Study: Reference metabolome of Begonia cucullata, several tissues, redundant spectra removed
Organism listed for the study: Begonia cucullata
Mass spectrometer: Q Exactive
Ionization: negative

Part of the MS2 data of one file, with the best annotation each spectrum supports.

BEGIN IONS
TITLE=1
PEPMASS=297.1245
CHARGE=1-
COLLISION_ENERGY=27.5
106.0662 104 C7H8N-
134.0612 999 C8H8NO-
135.0647 46
136.0409 20
136.0768 464 C8H10NO-
297.1242 511 C17H17N2O3- (precursor)
END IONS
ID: Likely formula C17H18N2O3 ([M-H]-, ion C17H17N2O3-).

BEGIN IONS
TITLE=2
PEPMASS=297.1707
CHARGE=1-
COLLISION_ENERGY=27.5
59.0138 354 C2H3O2-
71.0139 88 C3H3O2-
83.0503 197 C5H7O-
97.0660 107 C6H9O-
109.0661 67 C7H9O-
127.0765 190 C7H11O2-
135.0817 71 C9H11O-
139.0763 85 C8H11O2-
157.0869 238 C8H13O3-
169.0868 188 C9H13O3-
181.0871 492 C10H13O3-
181.1227 80
210.0896 348 C11H14O4-•
217.1599 108 C15H21O- (loss of CH4O4)
235.1702 98 C15H23O2- (loss of CH2O3)
279.1601 999 C16H23O4- (loss of H2O)
280.1632 80
297.1704 704 C16H25O5- (precursor)
END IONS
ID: Likely formula C16H26O5 ([M-H]-, ion C16H25O5-).

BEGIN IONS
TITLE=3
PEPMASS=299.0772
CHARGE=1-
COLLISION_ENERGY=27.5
59.0138 70 C2H3O2-
71.0138 68 C3H3O2-
85.0295 22
89.0243 61 C3H5O3-
93.0346 568 C6H5O-
101.0243 32
113.0244 24
119.0352 24
119.0504 39
123.0327 28
137.0244 999 C7H5O3-
138.0276 35
138.0560 288
284.0325 120
299.0816 21
END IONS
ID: Likely formula C13H16O8 ([M-H]-, ion C13H15O8-). Likely class: Organooxygen compounds.
Candidates for C13H16O8 [M-H]-, with the chance of each: Benzoic acid + 1O, O-Hex, O=C(O)c1ccc(OC2OC(CO)C(O)C(O)C2O)cc1 (0.15); something else (0.85)

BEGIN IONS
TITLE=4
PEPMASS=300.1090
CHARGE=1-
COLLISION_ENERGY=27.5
59.0138 26
68.0141 27
123.0327 56
138.0561 999 C7H8NO2-
139.0595 33
167.0585 24
180.0668 49 C9H10NO3-
300.1088 174 C13H18NO7- (precursor)
END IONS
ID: The ion is C13H18NO7-.

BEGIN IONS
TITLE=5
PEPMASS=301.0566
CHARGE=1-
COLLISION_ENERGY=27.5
59.0137 19
69.0345 25
81.0346 16
83.0139 16
97.0294 23
107.0138 17
123.0086 39
124.0166 150 C6H4O3-•
125.0245 487 C6H5O3-
149.9958 265
151.0043 33
168.0064 661 C7H4O5-•
169.0138 64 C7H5O5-
230.0346 50
283.0459 64 C12H11O8- (loss of H2O)
301.0563 999 C12H13O9- (precursor)
END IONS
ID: Likely formula C12H14O9 ([M-H]-, ion C12H13O9-).

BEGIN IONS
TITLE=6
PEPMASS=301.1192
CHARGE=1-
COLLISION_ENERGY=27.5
59.0137 123 C2H3O2-
61.9883 57
78.9593 36
136.0402 132 C7H6NO2-
136.0768 423 C8H10NO-
138.0557 57 C7H8NO2-
178.0873 30
180.0664 75 C9H10NO3-
198.0926 244 C13H12NO-
214.1237 255 C14H16NO- (loss of C2HNO3)
221.1909 51
240.0905 60
243.0893 67
255.1128 185
258.1133 999 C15H16NO3- (loss of HNCO)
259.1156 99
283.1089 504 C16H15N2O3- (loss of H2O)
301.1189 201 C16H17N2O4- (precursor)
END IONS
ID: Ion formula probably C16H17N2O4-.

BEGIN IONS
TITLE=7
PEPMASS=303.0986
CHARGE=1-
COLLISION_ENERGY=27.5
59.0137 29
72.0091 92 C2H2NO2-
74.0247 118 C2H4NO2-
85.0295 20
98.0247 92 C4H4NO2-
116.0506 361 C8H6N-
142.0662 103 C10H8N-
159.0927 89 C10H11N2-
186.0551 22
203.0826 999 C11H11N2O2-
204.0856 48
227.0825 413 C13H11N2O2- (loss of C2H4O3)
228.0872 23
285.0045 36
303.0972 21 C15H15N2O5- (precursor)
END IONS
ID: Likely formula C15H16N2O5 ([M-H]-, ion C15H15N2O5-). Likely class: Carboxylic acids and derivatives.
Candidates for C15H16N2O5 [M-H]-, with the chance of each: COC(=O)CC(=O)NC(Cc1c[nH]c2ccccc12)C(=O)O (in silico) (0.24); something else (0.76)

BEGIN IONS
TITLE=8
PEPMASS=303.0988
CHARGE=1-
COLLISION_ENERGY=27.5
59.0137 53 C2H3O2-
68.0142 84 C3H2NO-
68.9982 58 C3HO2-
70.0299 36
71.0138 27
96.0092 48 C4H2NO2-
97.0168 58
98.0248 631 C4H4NO2-
110.0248 150 C5H4NO2-
116.0506 196 C8H6N-
130.0510 125 C5H8NO3-
227.0826 999 C13H11N2O2- (loss of C2H4O3)
228.0860 51
259.1083 21
END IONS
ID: Likely formula C15H16N2O5 ([M-H]-, ion C15H15N2O5-).
Candidates for C15H16N2O5 [M-H]-, with the chance of each: COC(=O)C(Cc1c[nH]c2ccccc12)NC(=O)CC(=O)O (in silico) (0.13); something else (0.87)
